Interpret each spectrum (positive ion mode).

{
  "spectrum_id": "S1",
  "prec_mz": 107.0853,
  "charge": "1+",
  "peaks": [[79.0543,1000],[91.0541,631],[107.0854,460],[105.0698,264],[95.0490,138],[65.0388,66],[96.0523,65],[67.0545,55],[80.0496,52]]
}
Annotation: Ion formula C8H11+; adduct and structure open. Estimated probability 1.00. RT = 2.5 min.
Assigned peaks: m/z 65.0388 C5H5+ (loss of C3H6); m/z 67.0545 C5H7+ (loss of C3H4); m/z 79.0543 C6H7+ (loss of C2H4); m/z 91.0541 C7H7+ (loss of CH4); m/z 107.0854 precursor
Possible structures for C8H12O [M+H-H2O]+ (probability): 2,5-dimethylcyclohexa-2,4-dien-1-ol, CC1=CC=C(C)C(O)C1, p=7%; 1,5-dimethylcyclohexa-2,4-dien-1-ol, CC1=CC=CC(C)(O)C1, p=6%; 1,4-dimethylcyclohexa-2,4-dien-1-ol, CC1=CCC(C)(O)C=C1, p=5%; not listed, p=82%

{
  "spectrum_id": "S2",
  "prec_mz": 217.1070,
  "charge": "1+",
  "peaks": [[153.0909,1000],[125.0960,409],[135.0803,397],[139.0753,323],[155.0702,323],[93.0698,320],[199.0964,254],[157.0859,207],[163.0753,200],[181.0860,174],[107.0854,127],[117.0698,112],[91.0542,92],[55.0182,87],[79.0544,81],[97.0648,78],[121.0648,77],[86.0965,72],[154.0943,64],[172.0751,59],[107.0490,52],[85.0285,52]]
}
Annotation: Ion C10H17O5+, likely [M+H]+ of C10H16O5; structure open. Estimated probability 0.93. RT = 2.5 min.
Assigned peaks: m/z 55.0182 C3H3O+; m/z 79.0544 C6H7+; m/z 85.0285 C4H5O2+; m/z 91.0542 C7H7+; m/z 93.0698 C7H9+; m/z 97.0648 C6H9O+; m/z 107.0490 C7H7O+; m/z 107.0854 C8H11+; m/z 117.0698 C9H9+; m/z 121.0648 C8H9O+ (loss of C2H8O4); m/z 125.0960 C8H13O+ (loss of C2H4O4); m/z 135.0803 C9H11O+ (loss of CH6O4); m/z 139.0753 C8H11O2+ (loss of C2H6O3); m/z 153.0909 C9H13O2+ (loss of CH2O2 + H2O); m/z 155.0702 C8H11O3+ (loss of C2H6O2); m/z 157.0859 C8H13O3+ (loss of C2H4O2); m/z 163.0753 C10H11O2+ (loss of 3 H2O); m/z 181.0860 C10H13O3+ (loss of 2 H2O); m/z 199.0964 C10H15O4+ (loss of H2O)

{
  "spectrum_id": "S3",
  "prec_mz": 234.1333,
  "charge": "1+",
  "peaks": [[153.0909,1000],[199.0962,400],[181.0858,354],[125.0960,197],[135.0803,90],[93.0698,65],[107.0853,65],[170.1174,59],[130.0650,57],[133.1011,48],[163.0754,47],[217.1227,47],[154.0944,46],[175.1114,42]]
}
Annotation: Ion formula C10H20NO5+; adduct and structure open. Estimated probability 1.00. RT = 2.5 min.
Assigned peaks: m/z 93.0698 C7H9+; m/z 107.0853 C8H11+; m/z 125.0960 C8H13O+; m/z 135.0803 C9H11O+ (loss of CH9NO4); m/z 153.0909 C9H13O2+ (loss of CH7NO3); m/z 163.0754 C10H11O2+ (loss of H9NO3); m/z 170.1174 C9H16NO2+ (loss of CH2O2 + H2O); m/z 181.0858 C10H13O3+ (loss of 2 H2O + NH3); m/z 199.0962 C10H15O4+ (loss of H2O + NH3)

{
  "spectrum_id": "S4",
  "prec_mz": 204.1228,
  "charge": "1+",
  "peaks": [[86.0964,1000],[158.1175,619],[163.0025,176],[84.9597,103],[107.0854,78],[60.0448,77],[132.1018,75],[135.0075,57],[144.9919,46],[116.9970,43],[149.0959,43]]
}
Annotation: Ion formula C9H18NO4+; adduct and structure open. Likely class: Carboxylic acids and derivatives. Estimated probability 1.00. RT = 2.5 min.
Assigned peaks: m/z 60.0448 C2H6NO+; m/z 86.0964 C5H12N+; m/z 107.0854 C8H11+ (loss of CH7NO4); m/z 132.1018 C6H14NO2+ (loss of C3H4O2); m/z 158.1175 C8H16NO2+ (loss of CH2O2)

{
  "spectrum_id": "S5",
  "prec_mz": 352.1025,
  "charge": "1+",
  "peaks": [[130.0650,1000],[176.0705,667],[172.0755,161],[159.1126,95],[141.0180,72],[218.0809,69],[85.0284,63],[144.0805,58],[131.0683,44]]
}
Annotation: Ion C16H18NO8+, likely [M+H]+ of C16H17NO8; structure open. Estimated probability 1.00. RT = 2.5 min.
Assigned peaks: m/z 85.0284 C4H5O2+; m/z 130.0650 C9H8N+; m/z 141.0180 C6H5O4+; m/z 144.0805 C10H10N+; m/z 172.0755 C11H10NO+; m/z 176.0705 C10H10NO2+; m/z 218.0809 C12H12NO3+
Possible structures for C16H17NO8 [M+H]+ (probability): O=C(O)Cc1cn(C2OC(C(=O)O)C(O)C(O)C2O)c2ccccc12 (in silico), p=19%; Indolylacetylglucuronide, O=C(Cc1c[nH]c2ccccc12)OC1OC(C(=O)O)C(O)C(O)C1O, p=4%; not listed, p=77%

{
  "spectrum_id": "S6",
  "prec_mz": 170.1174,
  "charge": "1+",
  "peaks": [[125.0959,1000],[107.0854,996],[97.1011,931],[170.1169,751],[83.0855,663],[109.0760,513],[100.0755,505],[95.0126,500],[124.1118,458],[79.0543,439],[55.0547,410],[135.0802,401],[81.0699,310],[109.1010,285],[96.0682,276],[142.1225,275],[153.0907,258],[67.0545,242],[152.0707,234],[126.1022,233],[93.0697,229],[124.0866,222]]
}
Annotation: Ion formula C9H16NO2+; adduct and structure open. Estimated probability 1.00. RT = 2.5 min.
Assigned peaks: m/z 55.0547 C4H7+; m/z 67.0545 C5H7+; m/z 79.0543 C6H7+ (loss of C3H9NO2); m/z 81.0699 C6H9+ (loss of C3H7NO2); m/z 83.0855 C6H11+ (loss of C3H5NO2); m/z 93.0697 C7H9+ (loss of C2H7NO2); m/z 97.1011 C7H13+ (loss of C2H3NO2); m/z 100.0755 C5H10NO+ (loss of C4H6O); m/z 107.0854 C8H11+ (loss of CH5NO2); m/z 109.1010 C8H13+ (loss of CH3NO2); m/z 124.1118 C8H14N+ (loss of CH2O2); m/z 125.0959 C8H13O+ (loss of CH3NO); m/z 135.0802 C9H11O+ (loss of H2O + NH3); m/z 142.1225 C8H16NO+ (loss of CO); m/z 153.0907 C9H13O2+ (loss of NH3); m/z 170.1169 precursor

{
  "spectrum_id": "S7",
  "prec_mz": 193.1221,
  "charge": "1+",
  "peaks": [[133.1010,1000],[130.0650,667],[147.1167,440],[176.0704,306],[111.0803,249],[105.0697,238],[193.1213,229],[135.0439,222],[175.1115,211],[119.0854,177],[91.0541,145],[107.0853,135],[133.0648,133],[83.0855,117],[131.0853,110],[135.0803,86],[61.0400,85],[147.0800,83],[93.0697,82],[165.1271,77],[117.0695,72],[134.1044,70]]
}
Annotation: Ion formula C12H17O2+; adduct and structure open. Estimated probability 1.00. RT = 2.6 min.
Assigned peaks: m/z 83.0855 C6H11+; m/z 91.0541 C7H7+; m/z 93.0697 C7H9+; m/z 105.0697 C8H9+ (loss of C4H8O2); m/z 107.0853 C8H11+ (loss of C4H6O2); m/z 111.0803 C7H11O+ (loss of C5H6O); m/z 117.0695 C9H9+ (loss of C3H8O2); m/z 119.0854 C9H11+ (loss of C3H6O2); m/z 131.0853 C10H11+ (loss of C2H6O2); m/z 133.0648 C9H9O+ (loss of C3H8O); m/z 133.1010 C10H13+ (loss of C2H4O2); m/z 135.0439 C8H7O2+ (loss of C4H10); m/z 135.0803 C9H11O+ (loss of C3H6O); m/z 147.0800 C10H11O+ (loss of C2H6O); m/z 147.1167 C11H15+ (loss of CH2O2); m/z 165.1271 C11H17O+ (loss of CO); m/z 175.1115 C12H15O+ (loss of H2O); m/z 193.1213 precursor
Possible structures for C12H18O3 [M+H-H2O]+ (probability): Jasmonic acid, CCC=CCC1C(=O)CCC1CC(=O)O, p=35%; not listed, p=65%

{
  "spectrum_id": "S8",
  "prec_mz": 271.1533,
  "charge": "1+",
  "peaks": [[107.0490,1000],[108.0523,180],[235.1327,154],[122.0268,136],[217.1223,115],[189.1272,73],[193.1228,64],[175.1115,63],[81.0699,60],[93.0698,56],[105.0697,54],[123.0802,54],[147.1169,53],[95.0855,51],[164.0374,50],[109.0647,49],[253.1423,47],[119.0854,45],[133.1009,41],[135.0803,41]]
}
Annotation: Ion formula probably C14H23O5+. Estimated probability 0.82. RT = 2.6 min.
Assigned peaks: m/z 81.0699 C6H9+; m/z 93.0698 C7H9+; m/z 95.0855 C7H11+; m/z 105.0697 C8H9+; m/z 107.0490 C7H7O+; m/z 109.0647 C7H9O+; m/z 119.0854 C9H11+; m/z 123.0802 C8H11O+; m/z 133.1009 C10H13+; m/z 135.0803 C9H11O+; m/z 147.1169 C11H15+; m/z 175.1115 C12H15O+ (loss of C2H8O4); m/z 189.1272 C13H17O+ (loss of CH6O4); m/z 193.1228 C12H17O2+ (loss of C2H6O3); m/z 217.1223 C14H17O2+ (loss of 3 H2O); m/z 235.1327 C14H19O3+ (loss of 2 H2O); m/z 253.1423 C14H21O4+ (loss of H2O)

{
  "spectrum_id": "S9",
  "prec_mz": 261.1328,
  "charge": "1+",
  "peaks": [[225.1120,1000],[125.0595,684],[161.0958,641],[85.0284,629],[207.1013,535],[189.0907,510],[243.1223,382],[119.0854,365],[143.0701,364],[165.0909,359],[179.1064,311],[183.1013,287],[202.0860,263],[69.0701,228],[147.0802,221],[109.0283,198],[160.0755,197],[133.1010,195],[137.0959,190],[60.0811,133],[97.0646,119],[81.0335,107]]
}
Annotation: Ion C12H21O6+, likely [M+H]+ of C12H20O6; structure open. Estimated probability 0.98. RT = 2.6 min.
Assigned peaks: m/z 69.0701 C5H9+; m/z 81.0335 C5H5O+; m/z 85.0284 C4H5O2+; m/z 97.0646 C6H9O+; m/z 109.0283 C6H5O2+; m/z 119.0854 C9H11+; m/z 125.0595 C7H9O2+; m/z 133.1010 C10H13+; m/z 137.0959 C9H13O+; m/z 143.0701 C7H11O3+; m/z 147.0802 C10H11O+; m/z 161.0958 C11H13O+; m/z 165.0909 C10H13O2+ (loss of C2H8O4); m/z 179.1064 C11H15O2+ (loss of CH6O4); m/z 183.1013 C10H15O3+ (loss of C2H6O3); m/z 189.0907 C12H13O2+ (loss of H8O4); m/z 207.1013 C12H15O3+ (loss of 3 H2O); m/z 225.1120 C12H17O4+ (loss of 2 H2O); m/z 243.1223 C12H19O5+ (loss of H2O)

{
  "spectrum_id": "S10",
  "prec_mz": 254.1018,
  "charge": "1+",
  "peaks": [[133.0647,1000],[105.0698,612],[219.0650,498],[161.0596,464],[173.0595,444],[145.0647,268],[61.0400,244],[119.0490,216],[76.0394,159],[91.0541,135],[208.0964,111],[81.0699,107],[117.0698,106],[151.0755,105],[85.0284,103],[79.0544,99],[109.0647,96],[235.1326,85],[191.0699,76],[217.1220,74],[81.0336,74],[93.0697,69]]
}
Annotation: Ion C12H16NO5+, likely [M+H]+ of C12H15NO5; structure open. Estimated probability 0.78. RT = 2.6 min.
Assigned peaks: m/z 76.0394 C2H6NO2+; m/z 79.0544 C6H7+; m/z 81.0336 C5H5O+; m/z 81.0699 C6H9+; m/z 85.0284 C4H5O2+; m/z 91.0541 C7H7+; m/z 93.0697 C7H9+; m/z 105.0698 C8H9+; m/z 109.0647 C7H9O+; m/z 117.0698 C9H9+; m/z 119.0490 C8H7O+; m/z 133.0647 C9H9O+; m/z 145.0647 C10H9O+; m/z 151.0755 C9H11O2+; m/z 161.0596 C10H9O2+ (loss of C2H7NO3); m/z 173.0595 C11H9O2+ (loss of CH7NO3); m/z 191.0699 C11H11O3+ (loss of CH5NO2); m/z 208.0964 C11H14NO3+ (loss of CH2O2); m/z 219.0650 C12H11O4+ (loss of H2O + NH3)

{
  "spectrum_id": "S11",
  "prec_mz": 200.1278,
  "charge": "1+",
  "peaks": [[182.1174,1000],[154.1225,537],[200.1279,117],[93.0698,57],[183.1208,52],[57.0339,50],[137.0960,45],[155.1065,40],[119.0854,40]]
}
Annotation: Ion formula C10H18NO3+; adduct and structure open. Estimated probability 1.00. RT = 2.6 min.
Assigned peaks: m/z 57.0339 C3H5O+; m/z 93.0698 C7H9+; m/z 119.0854 C9H11+ (loss of CH7NO3); m/z 137.0960 C9H13O+ (loss of CH5NO2); m/z 154.1225 C9H16NO+ (loss of CH2O2); m/z 155.1065 C9H15O2+ (loss of CH3NO); m/z 182.1174 C10H16NO2+ (loss of H2O); m/z 200.1279 precursor

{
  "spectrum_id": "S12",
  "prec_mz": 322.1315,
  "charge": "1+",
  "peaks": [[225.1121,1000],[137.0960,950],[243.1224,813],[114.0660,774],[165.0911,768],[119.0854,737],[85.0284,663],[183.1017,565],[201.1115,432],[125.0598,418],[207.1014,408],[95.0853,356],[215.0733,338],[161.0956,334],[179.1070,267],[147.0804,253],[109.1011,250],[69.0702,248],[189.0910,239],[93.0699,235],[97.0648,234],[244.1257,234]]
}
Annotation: Ion C13H24NO6S+, likely [M+H]+ of C13H23NO6S; structure open. Estimated probability 0.75. RT = 2.6 min.
Assigned peaks: m/z 69.0702 C5H9+; m/z 85.0284 C4H5O2+; m/z 93.0699 C7H9+; m/z 95.0853 C7H11+; m/z 97.0648 C6H9O+; m/z 109.1011 C8H13+; m/z 119.0854 C9H11+; m/z 125.0598 C7H9O2+; m/z 137.0960 C9H13O+; m/z 147.0804 C10H11O+; m/z 161.0956 C11H13O+; m/z 165.0911 C10H13O2+; m/z 179.1070 C11H15O2+; m/z 183.1017 C10H15O3+; m/z 189.0910 C12H13O2+; m/z 201.1115 C10H17O4+; m/z 207.1014 C12H15O3+; m/z 215.0733 C10H15O3S+; m/z 225.1121 C12H17O4+ (loss of CH7NO2S); m/z 243.1224 C12H19O5+ (loss of CH5NOS)

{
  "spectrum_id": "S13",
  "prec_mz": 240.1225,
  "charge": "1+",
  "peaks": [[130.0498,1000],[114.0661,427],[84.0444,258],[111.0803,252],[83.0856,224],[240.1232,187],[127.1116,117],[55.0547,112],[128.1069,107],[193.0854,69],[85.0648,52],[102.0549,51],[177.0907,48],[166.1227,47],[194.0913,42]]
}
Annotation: Ion formula C12H18NO4+; adduct and structure open. Likely class: Carboxylic acids and derivatives. Estimated probability 1.00. RT = 2.6 min.
Assigned peaks: m/z 55.0547 C4H7+; m/z 83.0856 C6H11+; m/z 84.0444 C4H6NO+; m/z 85.0648 C5H9O+; m/z 102.0549 C4H8NO2+; m/z 111.0803 C7H11O+; m/z 127.1116 C8H15O+; m/z 128.1069 C7H14NO+; m/z 130.0498 C5H8NO3+; m/z 166.1227 C10H16NO+ (loss of C2H2O3); m/z 177.0907 C11H13O2+ (loss of CH5NO2); m/z 193.0854 C11H13O3+ (loss of CH5NO); m/z 240.1232 precursor
Possible structures for C12H19NO5 [M+H-H2O]+ (probability): 2-[[(E)-hept-2-enoyl]amino]pentanedioic acid, CCCCC=CC(=O)NC(CCC(=O)O)C(=O)O, p=33%; not listed, p=67%

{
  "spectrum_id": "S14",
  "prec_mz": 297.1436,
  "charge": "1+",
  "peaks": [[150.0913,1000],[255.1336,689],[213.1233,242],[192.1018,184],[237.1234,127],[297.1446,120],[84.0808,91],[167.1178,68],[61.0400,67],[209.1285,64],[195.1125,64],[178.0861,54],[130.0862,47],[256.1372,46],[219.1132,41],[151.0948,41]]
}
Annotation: Ion formula probably C14H21N2O5+. Estimated probability 0.51. RT = 2.6 min.
Assigned peaks: m/z 84.0808 C5H10N+; m/z 130.0862 C6H12NO2+; m/z 150.0913 C9H12NO+; m/z 167.1178 C9H15N2O+; m/z 178.0861 C10H12NO2+; m/z 192.1018 C11H14NO2+; m/z 195.1125 C10H15N2O2+; m/z 209.1285 C11H17N2O2+ (loss of C3H4O3); m/z 213.1233 C10H17N2O3+ (loss of C4H4O2); m/z 219.1132 C12H15N2O2+ (loss of C2H6O3); m/z 237.1234 C12H17N2O3+ (loss of C2H4O2); m/z 255.1336 C12H19N2O4+ (loss of C2H2O); m/z 297.1446 precursor

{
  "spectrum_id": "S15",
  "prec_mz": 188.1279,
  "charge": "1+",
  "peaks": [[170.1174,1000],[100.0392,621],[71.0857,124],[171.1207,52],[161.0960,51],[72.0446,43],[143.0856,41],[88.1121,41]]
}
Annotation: Ion C9H18NO3+, likely [M+H]+ of C9H17NO3; structure open. Estimated probability 0.97. RT = 2.6 min.
Assigned peaks: m/z 71.0857 C5H11+; m/z 72.0446 C3H6NO+; m/z 88.1121 C5H14N+; m/z 100.0392 C4H6NO2+ (loss of C5H12O); m/z 170.1174 C9H16NO2+ (loss of H2O)

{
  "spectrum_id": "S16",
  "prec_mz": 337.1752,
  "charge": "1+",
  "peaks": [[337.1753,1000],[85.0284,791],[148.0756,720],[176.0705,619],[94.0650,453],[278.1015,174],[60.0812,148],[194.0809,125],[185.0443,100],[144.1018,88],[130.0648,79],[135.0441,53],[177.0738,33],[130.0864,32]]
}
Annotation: Ion C17H25N2O5+, likely [M+H]+ of C17H24N2O5; structure open. Estimated probability 0.90. RT = 2.7 min.
Assigned peaks: m/z 60.0812 C3H10N+; m/z 85.0284 C4H5O2+; m/z 94.0650 C6H8N+; m/z 130.0648 C9H8N+; m/z 130.0864 C6H12NO2+; m/z 135.0441 C8H7O2+; m/z 144.1018 C7H14NO2+; m/z 148.0756 C9H10NO+; m/z 176.0705 C10H10NO2+; m/z 185.0443 C8H9O5+; m/z 194.0809 C10H12NO3+; m/z 278.1015 C14H16NO5+ (loss of C3H9N); m/z 337.1753 precursor
Possible structures for C17H24N2O5 [M+H]+ (probability): C[N+](C)(C)CC(CC(=O)[O-])OC(=O)CCC(=O)Nc1ccccc1 (in silico), p=22%; not listed, p=78%

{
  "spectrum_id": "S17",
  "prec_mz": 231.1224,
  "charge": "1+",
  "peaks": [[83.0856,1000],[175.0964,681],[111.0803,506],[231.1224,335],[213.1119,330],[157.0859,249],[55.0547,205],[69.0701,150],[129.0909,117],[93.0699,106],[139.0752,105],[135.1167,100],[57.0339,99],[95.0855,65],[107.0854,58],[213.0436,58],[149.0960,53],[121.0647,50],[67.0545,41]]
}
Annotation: Level 3: related to the [M+H]+ ion of Suberyl glycine, O=C(O)CCCCCCC(O)=NCC(=O)O, with +CH -N (-0.9952 Da). Likely C11H18O5, observed as [M+H]+. The formula is firmer than the structure. RT = 2.7 min.
Assigned peaks: m/z 55.0547 C4H7+; m/z 67.0545 C5H7+; m/z 69.0701 C5H9+; m/z 83.0856 C6H11+; m/z 93.0699 C7H9+; m/z 95.0855 C7H11+; m/z 111.0803 C7H11O+; m/z 121.0647 C8H9O+; m/z 129.0909 C7H13O2+; m/z 139.0752 C8H11O2+ (loss of C3H8O3); m/z 149.0960 C10H13O+ (loss of CH6O4); m/z 157.0859 C8H13O3+ (loss of C3H6O2); m/z 175.0964 C8H15O4+ (loss of C3H4O); m/z 213.1119 C11H17O4+ (loss of H2O); m/z 231.1224 precursor

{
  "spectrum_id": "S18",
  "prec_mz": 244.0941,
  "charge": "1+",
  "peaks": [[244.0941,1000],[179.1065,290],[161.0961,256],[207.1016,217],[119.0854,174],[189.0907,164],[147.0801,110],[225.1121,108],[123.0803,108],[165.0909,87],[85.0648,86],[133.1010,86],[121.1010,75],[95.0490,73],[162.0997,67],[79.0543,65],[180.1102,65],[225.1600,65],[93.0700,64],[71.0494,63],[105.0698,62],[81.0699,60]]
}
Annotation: Ion formula C12H15NNaO3+; adduct and structure open. Likely class: Carboxylic acids and derivatives. This ion alone may not settle the call. Estimated probability 0.96. RT = 2.7 min.
Assigned peaks: m/z 71.0494 C4H7O+; m/z 79.0543 C6H7+; m/z 81.0699 C6H9+; m/z 85.0648 C5H9O+; m/z 93.0700 C7H9+; m/z 95.0490 C6H7O+; m/z 105.0698 C8H9+; m/z 119.0854 C9H11+; m/z 121.1010 C9H13+; m/z 123.0803 C8H11O+; m/z 133.1010 C10H13+; m/z 147.0801 C10H11O+ (loss of C2H4NNaO2); m/z 161.0961 C11H13O+ (loss of CH2NNaO2); m/z 165.0909 C10H13O2+ (loss of C2H2NNaO); m/z 179.1065 C11H15O2+ (loss of CNNaO); m/z 189.0907 C12H13O2+ (loss of H2NNaO); m/z 207.1016 C12H15O3+ (loss of NNa); m/z 244.0941 precursor

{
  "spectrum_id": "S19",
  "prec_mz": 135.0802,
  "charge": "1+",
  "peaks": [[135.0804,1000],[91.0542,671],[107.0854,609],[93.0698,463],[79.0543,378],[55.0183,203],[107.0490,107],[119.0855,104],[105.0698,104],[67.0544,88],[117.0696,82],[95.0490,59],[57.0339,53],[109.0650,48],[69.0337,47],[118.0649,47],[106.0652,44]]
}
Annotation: Ion formula C9H11O+; adduct and structure open. Estimated probability 1.00. RT = 2.7 min.
Assigned peaks: m/z 55.0183 C3H3O+ (loss of C6H8); m/z 57.0339 C3H5O+ (loss of C6H6); m/z 67.0544 C5H7+ (loss of C4H4O); m/z 69.0337 C4H5O+ (loss of C5H6); m/z 79.0543 C6H7+ (loss of C3H4O); m/z 91.0542 C7H7+ (loss of C2H4O); m/z 93.0698 C7H9+ (loss of C2H2O); m/z 95.0490 C6H7O+ (loss of C3H4); m/z 105.0698 C8H9+ (loss of CH2O); m/z 107.0490 C7H7O+ (loss of C2H4); m/z 107.0854 C8H11+ (loss of CO); m/z 109.0650 C7H9O+ (loss of C2H2); m/z 117.0696 C9H9+ (loss of H2O); m/z 135.0804 precursor

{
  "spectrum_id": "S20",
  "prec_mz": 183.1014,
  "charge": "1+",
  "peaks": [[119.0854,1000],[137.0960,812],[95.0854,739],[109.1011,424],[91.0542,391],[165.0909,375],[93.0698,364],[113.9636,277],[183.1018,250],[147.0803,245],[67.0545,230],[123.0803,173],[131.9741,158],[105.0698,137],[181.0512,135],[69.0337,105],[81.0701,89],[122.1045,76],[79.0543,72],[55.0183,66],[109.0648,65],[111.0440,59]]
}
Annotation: Ion C10H15O3+, likely [M+H]+ of C10H14O3; structure open. Estimated probability 0.81. RT = 2.7 min.
Assigned peaks: m/z 55.0183 C3H3O+; m/z 67.0545 C5H7+; m/z 69.0337 C4H5O+; m/z 79.0543 C6H7+; m/z 81.0701 C6H9+; m/z 91.0542 C7H7+ (loss of C3H8O3); m/z 93.0698 C7H9+ (loss of C3H6O3); m/z 95.0854 C7H11+ (loss of C3H4O3); m/z 105.0698 C8H9+ (loss of C2H6O3); m/z 109.0648 C7H9O+ (loss of C3H6O2); m/z 109.1011 C8H13+ (loss of C2H2O3); m/z 111.0440 C6H7O2+ (loss of C4H8O); m/z 119.0854 C9H11+ (loss of CH2O2 + H2O); m/z 123.0803 C8H11O+ (loss of C2H4O2); m/z 137.0960 C9H13O+ (loss of CH2O2); m/z 147.0803 C10H11O+ (loss of 2 H2O); m/z 165.0909 C10H13O2+ (loss of H2O); m/z 183.1018 precursor

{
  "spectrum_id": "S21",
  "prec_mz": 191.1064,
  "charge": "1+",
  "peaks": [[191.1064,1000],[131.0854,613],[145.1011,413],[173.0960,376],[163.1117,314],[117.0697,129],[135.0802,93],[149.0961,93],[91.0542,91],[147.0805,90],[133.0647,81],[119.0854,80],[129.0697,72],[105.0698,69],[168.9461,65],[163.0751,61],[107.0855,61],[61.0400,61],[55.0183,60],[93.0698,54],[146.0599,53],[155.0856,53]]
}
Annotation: Ion formula C12H15O2+; adduct and structure open. Estimated probability 1.00. RT = 2.7 min.
Assigned peaks: m/z 55.0183 C3H3O+; m/z 91.0542 C7H7+; m/z 93.0698 C7H9+ (loss of C5H6O2); m/z 105.0698 C8H9+ (loss of C4H6O2); m/z 107.0855 C8H11+ (loss of C4H4O2); m/z 117.0697 C9H9+ (loss of C3H6O2); m/z 119.0854 C9H11+ (loss of C3H4O2); m/z 129.0697 C10H9+ (loss of C2H6O2); m/z 131.0854 C10H11+ (loss of C2H4O2); m/z 133.0647 C9H9O+ (loss of C3H6O); m/z 135.0802 C9H11O+ (loss of C3H4O); m/z 145.1011 C11H13+ (loss of CH2O2); m/z 147.0805 C10H11O+ (loss of C2H4O); m/z 149.0961 C10H13O+ (loss of C2H2O); m/z 155.0856 C12H11+ (loss of 2 H2O); m/z 163.0751 C10H11O2+ (loss of C2H4); m/z 163.1117 C11H15O+ (loss of CO); m/z 173.0960 C12H13O+ (loss of H2O); m/z 191.1064 precursor

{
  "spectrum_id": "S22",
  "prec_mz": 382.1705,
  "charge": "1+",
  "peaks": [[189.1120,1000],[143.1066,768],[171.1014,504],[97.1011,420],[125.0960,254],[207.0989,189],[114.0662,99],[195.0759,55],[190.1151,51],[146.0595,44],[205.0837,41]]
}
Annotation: Ion C15H28NO10+, likely [M+NH4]+ of C15H24O10; structure open. Estimated probability 0.97. RT = 2.7 min.
Assigned peaks: m/z 97.1011 C7H13+; m/z 125.0960 C8H13O+; m/z 143.1066 C8H15O2+; m/z 171.1014 C9H15O3+; m/z 189.1120 C9H17O4+

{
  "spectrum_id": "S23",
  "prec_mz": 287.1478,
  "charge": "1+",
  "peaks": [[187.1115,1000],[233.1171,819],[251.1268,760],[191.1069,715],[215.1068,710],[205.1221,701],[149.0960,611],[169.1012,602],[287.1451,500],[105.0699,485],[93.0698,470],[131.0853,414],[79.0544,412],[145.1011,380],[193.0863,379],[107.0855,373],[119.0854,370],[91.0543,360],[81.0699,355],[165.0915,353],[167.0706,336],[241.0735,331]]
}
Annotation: Not annotated. RT = 2.7 min

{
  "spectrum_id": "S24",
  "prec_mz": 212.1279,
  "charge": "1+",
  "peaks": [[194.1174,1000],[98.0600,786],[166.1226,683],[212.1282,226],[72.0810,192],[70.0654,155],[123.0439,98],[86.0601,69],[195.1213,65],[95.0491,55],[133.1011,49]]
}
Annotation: Ion C11H18NO3+, likely [M+H]+ of C11H17NO3; structure open. Estimated probability 0.97. RT = 2.7 min.
Assigned peaks: m/z 70.0654 C4H8N+; m/z 72.0810 C4H10N+; m/z 86.0601 C4H8NO+; m/z 95.0491 C6H7O+; m/z 98.0600 C5H8NO+; m/z 123.0439 C7H7O2+ (loss of C4H11NO); m/z 133.1011 C10H13+ (loss of CH5NO3); m/z 166.1226 C10H16NO+ (loss of CH2O2); m/z 194.1174 C11H16NO2+ (loss of H2O); m/z 212.1282 precursor

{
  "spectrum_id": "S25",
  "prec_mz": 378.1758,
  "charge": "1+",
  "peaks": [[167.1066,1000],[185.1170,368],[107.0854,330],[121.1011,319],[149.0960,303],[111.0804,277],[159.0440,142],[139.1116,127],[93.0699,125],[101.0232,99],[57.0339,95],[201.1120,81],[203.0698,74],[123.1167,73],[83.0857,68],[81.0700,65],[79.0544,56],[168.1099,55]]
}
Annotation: Ion C16H28NO9+, likely [M+NH4]+ of C16H24O9; structure open. Estimated probability 0.97. RT = 2.8 min.
Assigned peaks: m/z 57.0339 C3H5O+; m/z 79.0544 C6H7+; m/z 81.0700 C6H9+; m/z 83.0857 C6H11+; m/z 93.0699 C7H9+; m/z 101.0232 C4H5O3+; m/z 107.0854 C8H11+; m/z 111.0804 C7H11O+; m/z 121.1011 C9H13+; m/z 123.1167 C9H15+; m/z 139.1116 C9H15O+; m/z 149.0960 C10H13O+; m/z 159.0440 C10H7O2+; m/z 167.1066 C10H15O2+; m/z 185.1170 C10H17O3+; m/z 201.1120 C10H17O4+; m/z 203.0698 C12H11O3+

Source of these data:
Organism or sample type: Homo sapiens
MS platform: Q Exactive
Material: urine
Method: C18 RP-UHPLC, positive mode, Q Exactive
Data set: IIN - Seed Urine Data
Tags: Urine, Diabetes, Human
MassIVE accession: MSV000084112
